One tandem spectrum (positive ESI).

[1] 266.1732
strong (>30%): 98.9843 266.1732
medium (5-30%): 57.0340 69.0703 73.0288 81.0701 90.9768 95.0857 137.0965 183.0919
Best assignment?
Ion formula C13H25NNaO3+; adduct and structure open. This ion alone may not settle the call. tR 6.5 min.
Peaks:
57.0340: C3H5O+
69.0703: C5H9+
73.0288: C3H5O2+
81.0701: C6H9+
95.0857: C7H11+
137.0965: C9H13O+
266.1732: C13H25NNaO3+ (precursor)

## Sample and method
Organism or sample type: Mus musculus
Acquired on: Q Exactive
Material: feces
Method: C18 positive mode DDA Q Exactive
Title: Maternal Infant Mouse Antibiotics
